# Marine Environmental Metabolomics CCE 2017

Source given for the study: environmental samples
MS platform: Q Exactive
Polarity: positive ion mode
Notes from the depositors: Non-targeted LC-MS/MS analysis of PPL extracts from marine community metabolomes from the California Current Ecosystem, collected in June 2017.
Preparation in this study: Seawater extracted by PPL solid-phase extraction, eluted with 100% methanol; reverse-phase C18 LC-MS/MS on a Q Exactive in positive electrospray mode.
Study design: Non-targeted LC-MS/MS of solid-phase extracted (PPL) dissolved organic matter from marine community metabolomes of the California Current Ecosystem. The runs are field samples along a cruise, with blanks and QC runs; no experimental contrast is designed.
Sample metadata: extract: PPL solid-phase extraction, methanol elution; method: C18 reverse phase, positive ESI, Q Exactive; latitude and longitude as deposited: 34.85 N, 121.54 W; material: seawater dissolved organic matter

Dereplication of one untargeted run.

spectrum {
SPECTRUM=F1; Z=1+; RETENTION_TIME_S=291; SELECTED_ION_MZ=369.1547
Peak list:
(305.138,100.00) = C17H21O5+ (CH2O2 + H2O lost)
(333.133,98.34) = C18H21O6+ (2 H2O lost)
(287.127,97.75) = C17H19O4+ (CH6O4 lost)
(351.145,95.65) = C18H23O7+ (H2O lost)
(259.133,70.95) = C16H19O3+
(241.123,55.18) = C16H17O2+
(245.116,53.12) = C15H17O3+
(323.149,52.64) = C17H23O6+ (CH2O2 lost)
(315.122,51.56) = C18H19O5+ (3 H2O lost)
(217.122,47.07) = C14H17O2+
(243.138,42.16) = C16H19O2+
(171.117,40.06) = C13H15+
(227.106,40.04) = C15H15O2+
(231.102,38.77) = C14H15O3+
(291.122,36.55) = C16H19O5+ (C2H6O3 lost)
(199.111,34.72) = C14H15O+
(269.117,33.30) = C17H17O3+
(177.091,33.06) = C11H13O2+
(203.107,32.79) = C13H15O2+
(273.112,32.74) = C16H17O4+ (C2H8O4 lost)
(159.117,32.15) = C12H15+
(231.137,31.69) = C15H19O2+
(187.112,31.27) = C13H15O+
(215.108,31.05)
(161.096,30.40) = C11H13O+
(173.096,30.25) = C12H13O+
(217.086,29.08) = C13H13O3+
(213.128,28.25) = C15H17O+
}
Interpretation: Ion C18H25O8+, likely [M+H]+ of C18H24O8; structure open. (p = 0.95)

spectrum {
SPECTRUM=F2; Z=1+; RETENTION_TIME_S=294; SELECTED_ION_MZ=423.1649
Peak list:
(423.167,100.00) = C21H27O9+ precursor
(405.155,66.26) = C21H25O8+ (H2O lost)
(359.150,61.57) = C20H23O6+ (CH2O2 + H2O lost)
(341.139,55.27) = C20H21O5+ (CH6O4 lost)
(387.141,48.51)
(313.143,46.00) = C19H21O4+
(299.127,39.65) = C18H19O4+
(295.132,31.79) = C19H19O3+
(369.131,30.64)
(253.123,28.83) = C17H17O2+
(285.148,28.49) = C18H21O3+
(341.175,27.12)
(377.162,26.25)
(225.128,25.42) = C16H17O+
(229.123,24.17) = C15H17O2+
(271.133,24.05) = C17H19O3+
(227.107,23.51) = C15H15O2+
(203.106,23.14) = C13H15O2+
(323.127,23.13) = C20H19O4+
(173.096,23.01) = C12H13O+
(315.159,23.00) = C19H23O4+
(187.112,22.86) = C13H15O+
(213.128,22.85) = C15H17O+
(285.111,22.80) = C17H17O4+
(211.112,22.77) = C15H15O+
(363.144,22.13) = C19H23O7+ (C2H4O2 lost)
(109.065,21.73) = C7H9O+
(387.183,21.70)
}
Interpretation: Ion C21H27O9+, likely [M+H]+ of C21H26O9; structure open. Likely class: Prenol lipids. (p = 0.92)

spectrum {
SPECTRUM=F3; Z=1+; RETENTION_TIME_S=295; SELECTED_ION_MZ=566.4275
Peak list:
(566.428,100.00) = C30H56N5O5+ precursor
(548.419,24.15) = C30H54N5O4+ (H2O lost)
(213.197,17.36) = C12H25N2O+
(196.170,13.35) = C12H22NO+
(326.280,11.03) = C18H36N3O2+
(114.092,8.37) = C6H12NO+
(100.112,7.52) = C6H14N+
(439.363,7.52) = C24H47N4O3+
(309.253,6.63) = C18H33N2O2+
(435.332,6.49) = C24H43N4O3+
(209.165,5.86) = C12H21N2O+
(308.270,3.92) = C18H34N3O+
(223.144,2.33) = C12H19N2O2+
(322.250,1.74) = C18H32N3O2+
(96.081,1.70) = C6H10N+
(230.223,1.39) = C12H28N3O+
(447.346,1.33)
(438.457,1.16)
(226.194,1.14)
(202.132,1.12)
(109.065,1.07) = C7H9O+
(307.131,1.05)
(116.914,1.00)
(179.068,0.99)
(133.828,0.95)
}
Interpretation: Ion C30H56N5O5+, likely [M+H]+ of C30H55N5O5; structure open. Likely class: Lactams. (p = 0.93)

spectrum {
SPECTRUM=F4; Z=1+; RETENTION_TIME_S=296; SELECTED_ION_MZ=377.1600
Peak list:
(377.161,100.00) = C20H25O7+ precursor
(359.150,55.83) = C20H23O6+ (H2O lost)
(313.143,42.47) = C19H21O4+ (CH2O2 + H2O lost)
(359.201,36.51)
(341.139,35.92) = C20H21O5+ (2 H2O lost)
(331.154,35.37) = C19H23O5+ (CH2O2 lost)
(267.138,27.21) = C18H19O2+
(207.120,26.05)
(285.148,21.49) = C18H21O3+ (C2H4O4 lost)
(225.127,20.17) = C16H17O+
(359.113,20.04)
(211.112,19.19) = C15H15O+
(253.124,18.88)
(271.133,18.16) = C17H19O3+
(206.118,17.92)
(241.122,17.70) = C16H17O2+
(157.101,16.05) = C12H13+
(159.117,16.02) = C12H15+
(331.117,15.98) = C18H19O6+ (C2H6O lost)
(215.107,15.92) = C14H15O2+
(229.122,15.68) = C15H17O2+
(213.127,15.50) = C15H17O+
(295.133,15.47) = C19H19O3+ (CH6O4 lost)
(269.154,14.89) = C18H21O2+
(317.140,14.58)
(201.091,14.56) = C13H13O2+
(333.225,14.50)
(171.117,14.42) = C13H15+
}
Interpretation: Composition C20H25O7+; not identified further. (p = 0.99)

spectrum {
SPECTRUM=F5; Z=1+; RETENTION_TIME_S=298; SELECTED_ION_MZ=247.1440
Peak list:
(202.123,100.00) = C13H16NO+ (CH3NO lost)
(247.144,62.06) = C14H19N2O2+ precursor
(230.118,29.69) = C14H16NO2+ (NH3 lost)
(174.092,14.72) = C11H12NO+ (C3H7NO lost)
(174.128,12.65) = C12H16N+ (C2H3NO2 lost)
(212.107,9.39) = C14H14NO+ (H2O + NH3 lost)
(176.107,3.80)
(200.094,3.80)
(184.112,3.59)
(159.117,3.23)
(218.105,3.12)
(229.136,3.11)
(204.139,2.78)
(148.112,2.76)
(201.077,2.60)
(176.143,2.33)
(188.107,2.26)
(173.083,2.15)
(187.112,2.15)
(202.085,2.14)
(146.097,2.08)
(160.076,1.94)
(214.110,1.87)
(160.112,1.86)
(157.101,1.53)
(219.152,1.52)
(131.086,1.33)
(124.087,1.12)
}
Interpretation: Composition C14H19N2O2+; not identified further. (p = 1.00)
